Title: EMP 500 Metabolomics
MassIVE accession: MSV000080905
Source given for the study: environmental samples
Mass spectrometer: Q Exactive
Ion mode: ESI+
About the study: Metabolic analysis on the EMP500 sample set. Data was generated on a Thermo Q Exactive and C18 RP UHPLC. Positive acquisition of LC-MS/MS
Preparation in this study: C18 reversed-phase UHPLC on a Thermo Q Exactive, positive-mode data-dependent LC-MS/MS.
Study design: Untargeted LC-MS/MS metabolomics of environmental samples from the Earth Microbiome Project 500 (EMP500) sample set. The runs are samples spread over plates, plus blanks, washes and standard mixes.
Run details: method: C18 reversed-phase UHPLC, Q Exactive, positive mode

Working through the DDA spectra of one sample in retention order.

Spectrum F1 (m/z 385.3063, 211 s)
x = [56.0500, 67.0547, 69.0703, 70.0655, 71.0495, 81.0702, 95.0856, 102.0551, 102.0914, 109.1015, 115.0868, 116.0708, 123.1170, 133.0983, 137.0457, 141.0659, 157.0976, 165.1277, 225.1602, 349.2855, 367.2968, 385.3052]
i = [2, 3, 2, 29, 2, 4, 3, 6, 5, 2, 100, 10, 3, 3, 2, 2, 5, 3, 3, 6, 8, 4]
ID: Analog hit: FA 16:1 amide of ornithine | [M+H]+ | delta +15.9949 | +O. So [M+H]+ of C21H40N2O4. Likely change: an extra oxygen (hydroxylated or oxidized form). The link is tentative.
Peak assignments: 385.3052 C21H41N2O4+ (precursor); 367.2968 C21H39N2O3+ (loss of H2O); 349.2855 C21H37N2O2+ (loss of 2 H2O); 157.0976 C7H13N2O2+; 133.0983 C5H13N2O2+; 123.1170 C9H15+; 116.0708 C5H10NO2+; 115.0868 C5H11N2O+; 109.1015 C8H13+; 95.0856 C7H11+; 81.0702 C6H9+; 71.0495 C4H7O+; 70.0655 C4H8N+; 69.0703 C5H9+; 67.0547 C5H7+

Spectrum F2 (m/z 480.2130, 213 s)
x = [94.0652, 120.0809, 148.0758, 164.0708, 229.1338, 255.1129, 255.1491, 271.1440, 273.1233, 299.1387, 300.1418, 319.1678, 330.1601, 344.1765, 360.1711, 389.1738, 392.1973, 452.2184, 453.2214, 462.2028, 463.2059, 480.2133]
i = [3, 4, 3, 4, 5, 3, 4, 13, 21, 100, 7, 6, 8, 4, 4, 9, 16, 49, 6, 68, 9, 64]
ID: C26H30N3O6+; most likely C26H29N3O6 as [M+H]+. No structure assigned. Likely class: Tetrapyrroles and derivatives. Estimated probability 0.94.
Structure candidates for C26H29N3O6 [M+H]+, most likely first: C=CC1=C(C)C(=Cc2[nH]c(Cc3[nH]c(C=O)c(C)c3CCC(=O)O)c(CCC(=O)O)c2C)NC1=O, p=0.12; C=CC1=C(C)C(=O)NC1=Cc1[nH]c(Cc2[nH]c(C=O)c(C)c2CCC(=O)O)c(CCC(=O)O)c1C, p=0.06; other, p=0.82
Peak assignments: 480.2133 C26H30N3O6+ (precursor); 462.2028 C26H28N3O5+ (loss of H2O); 452.2184 C25H30N3O5+ (loss of CO); 392.1973 C23H26N3O3+ (loss of C3H4O3); 344.1765 C22H22N3O+; 330.1601 C21H20N3O+; 299.1387 C17H19N2O3+; 273.1233 C15H17N2O3+; 271.1440 C16H19N2O2+; 229.1338 C14H17N2O+; 164.0708 C9H10NO2+; 120.0809 C8H10N+

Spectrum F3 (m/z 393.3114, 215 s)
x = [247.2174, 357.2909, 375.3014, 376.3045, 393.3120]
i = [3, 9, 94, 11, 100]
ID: Ion formula C23H41N2O3+; adduct and structure open. Estimated probability 0.99.
Peak assignments: 393.3120 C23H41N2O3+ (precursor); 375.3014 C23H39N2O2+ (loss of H2O); 357.2909 C23H37N2O+ (loss of 2 H2O)

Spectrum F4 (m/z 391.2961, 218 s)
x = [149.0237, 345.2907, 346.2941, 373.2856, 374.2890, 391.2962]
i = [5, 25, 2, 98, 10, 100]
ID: Best ion formula, uncertain: C23H39N2O3+. Estimated probability 0.85.
Peak assignments: 391.2962 C23H39N2O3+ (precursor); 373.2856 C23H37N2O2+ (loss of H2O); 345.2907 C22H37N2O+ (loss of CH2O2); 149.0237 C8H5O3+

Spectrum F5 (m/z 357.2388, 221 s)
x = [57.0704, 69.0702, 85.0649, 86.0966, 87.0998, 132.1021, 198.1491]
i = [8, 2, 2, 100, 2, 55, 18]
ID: C18H33N2O5+; most likely C18H32N2O5 as [M+H]+. No structure assigned. Likely class: Carboxylic acids and derivatives. Estimated probability 0.99.
Peak assignments: 198.1491 C11H20NO2+; 132.1021 C6H14NO2+; 86.0966 C5H12N+; 57.0704 C4H9+
